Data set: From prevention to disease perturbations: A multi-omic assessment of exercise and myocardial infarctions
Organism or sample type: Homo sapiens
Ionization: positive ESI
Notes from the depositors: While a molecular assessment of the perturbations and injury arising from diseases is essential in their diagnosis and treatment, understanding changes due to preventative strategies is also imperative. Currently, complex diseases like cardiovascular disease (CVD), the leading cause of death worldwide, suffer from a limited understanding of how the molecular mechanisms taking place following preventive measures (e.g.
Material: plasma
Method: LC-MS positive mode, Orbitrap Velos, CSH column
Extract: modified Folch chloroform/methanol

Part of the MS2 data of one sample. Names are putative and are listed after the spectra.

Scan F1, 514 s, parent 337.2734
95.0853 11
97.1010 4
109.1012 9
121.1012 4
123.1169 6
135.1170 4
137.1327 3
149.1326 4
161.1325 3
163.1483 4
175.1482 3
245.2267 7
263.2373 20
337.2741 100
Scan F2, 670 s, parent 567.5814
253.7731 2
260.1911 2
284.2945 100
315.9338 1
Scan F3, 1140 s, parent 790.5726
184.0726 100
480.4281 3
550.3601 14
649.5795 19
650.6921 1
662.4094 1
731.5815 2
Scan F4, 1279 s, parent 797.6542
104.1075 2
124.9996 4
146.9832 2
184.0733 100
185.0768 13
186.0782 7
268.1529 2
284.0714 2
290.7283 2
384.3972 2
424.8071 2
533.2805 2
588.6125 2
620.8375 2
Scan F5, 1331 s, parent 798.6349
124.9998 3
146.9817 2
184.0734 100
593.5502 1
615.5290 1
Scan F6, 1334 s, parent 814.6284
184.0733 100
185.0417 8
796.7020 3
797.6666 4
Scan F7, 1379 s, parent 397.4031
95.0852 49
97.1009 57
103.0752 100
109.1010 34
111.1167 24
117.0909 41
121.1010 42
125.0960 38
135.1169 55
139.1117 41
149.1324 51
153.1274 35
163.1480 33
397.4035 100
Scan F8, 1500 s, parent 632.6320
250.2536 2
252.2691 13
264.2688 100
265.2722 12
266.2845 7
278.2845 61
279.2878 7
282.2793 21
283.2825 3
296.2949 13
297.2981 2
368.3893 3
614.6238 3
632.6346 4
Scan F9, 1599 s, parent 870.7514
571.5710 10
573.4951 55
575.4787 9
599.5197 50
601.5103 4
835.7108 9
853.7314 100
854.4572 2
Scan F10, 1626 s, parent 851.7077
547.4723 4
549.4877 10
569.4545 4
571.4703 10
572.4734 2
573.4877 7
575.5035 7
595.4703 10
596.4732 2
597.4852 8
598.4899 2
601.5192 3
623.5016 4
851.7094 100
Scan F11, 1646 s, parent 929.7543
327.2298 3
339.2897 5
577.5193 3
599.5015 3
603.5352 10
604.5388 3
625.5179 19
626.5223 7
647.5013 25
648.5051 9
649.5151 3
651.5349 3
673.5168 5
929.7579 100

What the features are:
F1 (337.2734): Ion formula C21H37O3+; adduct and structure open.
Peak formulas, by exact mass: m/z 95.0853 C7H11+; m/z 97.1010 C7H13+; m/z 109.1012 C8H13+; m/z 121.1012 C9H13+; m/z 123.1169 C9H15+; m/z 135.1170 C10H15+; m/z 137.1327 C10H17+; m/z 149.1326 C11H17+ loss of C10H20O3; m/z 161.1325 C12H17+ loss of C9H20O3; m/z 163.1483 C12H19+ loss of C9H18O3; m/z 175.1482 C13H19+ loss of C8H18O3; m/z 245.2267 C18H29+ loss of C3H8O3; m/z 263.2373 C18H31O+ loss of C3H6O2; m/z 337.2741 C21H37O3+ precursor
F2 (567.5814): Ion formula C36H75N2O2+; adduct and structure open.
Peak formulas, by exact mass: m/z 284.2945 C18H38NO+
F3 (790.5726): Level 3: PC O-38:7 | C46H80NO7P | [M+H]+.
Peak formulas, by exact mass: m/z 184.0726 C5H15NO4P+; m/z 649.5795 C44H75NO2+•
F4 (797.6542): Lipid SM 41:3;O2 (C46H89N2O6P, [M+H]+); chains and positions are not fixed.
Peak formulas, by exact mass: m/z 184.0733 C5H15NO4P+
F5 (798.6349): Lipid: PC O-38:3 (C46H88NO7P, [M+H]+).
Peak formulas, by exact mass: m/z 184.0734 C5H15NO4P+
F6 (814.6284): Likely formula C46H88NO8P ([M+H]+, ion C46H89NO8P+). Class: Glycerophospholipids.
Peak formulas, by exact mass: m/z 184.0733 C5H15NO4P+
F7 (397.4031): Best ion formula, uncertain: C26H53O2+. Class: Fatty Acyls.
Peak formulas, by exact mass: m/z 95.0852 C7H11+; m/z 97.1009 C7H13+; m/z 103.0752 C5H11O2+; m/z 109.1010 C8H13+; m/z 111.1167 C8H15+; m/z 117.0909 C6H13O2+; m/z 121.1010 C9H13+; m/z 125.0960 C8H13O+; m/z 135.1169 C10H15+; m/z 139.1117 C9H15O+; m/z 149.1324 C11H17+; m/z 153.1274 C10H17O+; m/z 163.1480 C12H19+; m/z 397.4035 C26H53O2+ precursor
F8 (632.6320): Fragments are those of a ceramide. Mass fits Cer 42:1;O2, C42H83NO3, as [M+H-H2O]+.
Peak formulas, by exact mass: m/z 252.2691 C17H34N+; m/z 264.2688 C18H34N+; m/z 266.2845 C18H36N+; m/z 278.2845 C19H36N+; m/z 282.2793 C18H36NO+; m/z 296.2949 C19H38NO+; m/z 632.6346 C42H82NO2+ precursor
F9 (870.7514): Ion formula C55H100NO6+; adduct and structure open. Class: Glycerolipids.
Peak formulas, by exact mass: m/z 571.5710 C39H73NO+•; m/z 853.7314 C55H97O6+ loss of NH3
F10 (851.7077): Likely formula C53H96O6 ([M+Na]+, ion C53H96NaO6+). Class: Glycerolipids.
Peak formulas, by exact mass: m/z 547.4723 C35H63O4+; m/z 549.4877 C35H65O4+; m/z 575.5035 C37H67O4+; m/z 595.4703 C37H64NaO4+; m/z 597.4852 C37H66NaO4+; m/z 601.5192 C39H69O4+; m/z 623.5016 C39H68NaO4+; m/z 851.7094 C53H96NaO6+ precursor
F11 (929.7543): Likely formula C59H102O6 ([M+Na]+, ion C59H102NaO6+). Class: Glycerolipids.
Peak formulas, by exact mass: m/z 327.2298 C20H32NaO2+; m/z 339.2897 C21H39O3+; m/z 577.5193 C37H69O4+; m/z 603.5352 C39H71O4+; m/z 649.5151 C41H70NaO4+; m/z 673.5168 C43H70NaO4+; m/z 929.7579 C59H102NaO6+ precursor
